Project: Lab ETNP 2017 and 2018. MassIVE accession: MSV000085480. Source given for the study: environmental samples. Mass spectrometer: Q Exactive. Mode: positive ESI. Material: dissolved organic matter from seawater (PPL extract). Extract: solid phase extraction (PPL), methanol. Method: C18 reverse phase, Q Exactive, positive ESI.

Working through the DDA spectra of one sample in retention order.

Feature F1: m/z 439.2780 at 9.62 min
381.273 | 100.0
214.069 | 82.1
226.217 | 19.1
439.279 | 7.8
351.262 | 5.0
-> Unknown.

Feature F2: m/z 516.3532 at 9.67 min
326.233 | 100.0 (C18H32NO4+)
251.201 | 69.1 (C16H27O2+)
76.040 | 48.5 (C2H6NO2+)
308.222 | 38.8 (C18H30NO3+)
95.086 | 38.0 (C7H11+)
109.101 | 37.0 (C8H13+)
233.190 | 29.4 (C16H25O+)
280.227 | 25.4 (C17H30NO2+)
81.070 | 23.1 (C6H9+)
215.180 | 22.9 (C16H23+)
135.117 | 13.5 (C10H15+)
121.101 | 13.3 (C9H13+)
123.117 | 11.8 (C9H15+)
269.211 | 10.5 (C16H29O3+)
133.101 | 8.4 (C10H13+)
145.101 | 8.3 (C11H13+)
107.086 | 8.2 (C8H11+)
93.070 | 8.1 (C7H9+)
149.133 | 7.9 (C11H17+)
159.117 | 7.6 (C12H15+)
119.086 | 6.8 (C9H11+)
173.133 | 5.8 (C13H17+)
131.086 | 5.8 (C10H11+)
83.086 | 5.4 (C6H11+)
97.101 | 5.0 (C7H13+)
79.054 | 4.7 (C6H7+)
125.096 | 4.7 (C8H13O+)
111.081 | 4.0 (C7H11O+)
-> Ion C27H50NO8+, likely [M+H]+ of C27H49NO8; structure open. Class: Carboxylic acids and derivatives. Estimated probability 0.95.

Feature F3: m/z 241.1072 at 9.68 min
223.097 | 100.0 (C12H15O4+ (H2O lost))
195.102 | 57.5 (C11H15O3+ (CH2O2 lost))
167.034 | 51.7 (C8H7O4+ (C4H10O lost))
177.091 | 46.9 (C11H13O2+ (CH2O2 + H2O lost))
205.086 | 27.2 (C12H13O3+ (2 H2O lost))
149.096 | 27.0 (C10H13O+ (C2H4O4 lost))
95.086 | 23.4 (C7H11+)
111.044 | 23.1 (C6H7O2+)
101.023 | 20.5 (C4H5O3+)
123.080 | 18.1 (C8H11O+)
179.107 | 17.1 (C11H15O2+ (CH2O3 lost))
159.081 | 15.8 (C11H11O+ (CH6O4 lost))
227.128 | 14.9
163.112 | 13.1 (C11H15O+ (CH2O4 lost))
131.163 | 13.0
121.101 | 12.6 (C9H13+)
137.096 | 12.3 (C9H13O+)
139.039 | 12.2 (C7H7O3+)
223.169 | 11.3
109.101 | 11.3 (C8H13+)
107.086 | 11.2 (C8H11+)
135.117 | 10.5 (C10H15+)
130.159 | 9.7
161.096 | 9.5 (C11H13O+ (CH4O4 lost))
81.070 | 9.0 (C6H9+)
119.086 | 8.7 (C9H11+)
163.076 | 8.6 (C10H11O2+ (C2H6O3 lost))
93.070 | 8.2 (C7H9+)
-> Ion C12H17O5+, likely [M+H]+ of C12H16O5; structure open. Estimated probability 0.89.

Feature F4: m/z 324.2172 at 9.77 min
83.086 | 100.0 (C6H11+)
137.096 | 83.8 (C9H13O+)
324.218 | 70.6 (precursor)
76.040 | 68.8 (C2H6NO2+)
249.185 | 66.3 (C16H25O2+ (C2H5NO2 lost))
111.081 | 54.9 (C7H11O+)
222.113 | 46.2 (C12H16NO3+)
306.171 | 44.0
139.112 | 40.6 (C9H15O+)
232.097 | 39.9
121.101 | 38.3 (C9H13+)
119.086 | 38.0 (C9H11+)
95.086 | 33.3 (C7H11+)
221.190 | 25.4 (C15H25O+)
93.070 | 25.1 (C7H9+)
278.211 | 24.1 (C17H28NO2+ (CH2O2 lost))
81.070 | 22.4 (C6H9+)
133.101 | 20.8 (C10H13+)
231.175 | 20.3 (C16H23O+ (C2H7NO3 lost))
147.117 | 19.8 (C11H15+)
123.080 | 18.1 (C8H11O+)
91.054 | 17.6 (C7H7+)
153.091 | 17.3 (C9H13O2+)
165.091 | 17.3 (C10H13O2+)
109.101 | 17.3 (C8H13+)
107.086 | 16.5 (C8H11+)
224.165 | 14.1 (C13H22NO2+)
213.164 | 14.0 (C16H21+)
-> Composition C18H30NO4+; not identified further. Class: Carboxylic acids and derivatives. Estimated probability 0.98.

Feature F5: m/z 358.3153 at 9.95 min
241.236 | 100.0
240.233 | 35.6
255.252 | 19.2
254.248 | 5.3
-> Unassigned.

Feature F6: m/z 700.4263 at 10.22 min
89.060 | 100.0 (C4H9O2+)
105.070 | 95.5 (C8H9+)
121.065 | 85.8 (C8H9O+)
133.086 | 62.1 (C6H13O3+)
269.154 | 18.6 (C18H21O2+)
87.044 | 17.4 (C4H7O2+)
147.080 | 17.1 (C10H11O+)
177.112 | 14.3 (C8H17O4+)
131.086 | 12.4 (C10H11+)
165.091 | 8.7 (C10H13O2+)
149.096 | 7.7 (C10H13O+)
225.128 | 6.9 (C16H17O+)
119.049 | 6.5 (C8H7O+)
131.070 | 6.2 (C6H11O3+)
223.112 | 5.3 (C16H15O+)
91.054 | 4.7 (C7H7+)
93.070 | 4.2 (C7H9+)
103.054 | 4.2 (C8H7+)
-> Ion C36H62NO12+, likely [M+NH4]+ of C36H58O12; structure open. Estimated probability 0.96.

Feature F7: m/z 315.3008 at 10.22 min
254.248 | 100.0 (C16H32NO+ (C2H7NO lost))
315.301 | 18.1 (precursor)
298.274 | 17.2 (C18H36NO2+ (NH3 lost))
-> Ion C18H39N2O2+, likely [M+H]+ of C18H38N2O2; structure open. Estimated probability 0.99.
Ranked candidates for C18H38N2O2 [M+H]+: N-[2-(2-hydroxyethylamino)ethyl]tetradecanamide, CCCCCCCCCCCCCC(=O)NCCNCCO (0.18); something else (0.82)

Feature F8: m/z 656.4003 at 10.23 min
89.060 | 100.0 (C4H9O2+)
105.070 | 99.6 (C8H9+)
121.065 | 91.9 (C8H9O+)
133.086 | 63.8 (C6H13O3+)
269.154 | 19.7 (C18H21O2+)
147.080 | 17.1 (C10H11O+)
177.112 | 14.6 (C8H17O4+)
87.044 | 14.4 (C4H7O2+)
131.086 | 12.4 (C10H11+)
165.091 | 11.0 (C10H13O2+)
225.127 | 7.6 (C16H17O+)
149.096 | 7.0 (C10H13O+)
119.049 | 6.4 (C8H7O+)
223.112 | 6.4 (C16H15O+)
131.070 | 5.7 (C6H11O3+)
91.054 | 5.0 (C7H7+)
93.070 | 4.4 (C7H9+)
251.144 | 4.3 (C18H19O+)
-> Ion C34H58NO11+, likely [M+NH4]+ of C34H54O11; structure open. Estimated probability 0.97.
Ranked candidates for C34H54O11 [M+NH4]+: CC(c1ccccc1)c1ccc(OCCOCCOCCOCCOCCOCCOCCOCCOCCOCCO)cc1 (in silico) (0.08); CC(c1ccccc1)c1ccccc1OCCOCCOCCOCCOCCOCCOCCOCCOCCOCCO (in silico) (0.03); something else (0.89)
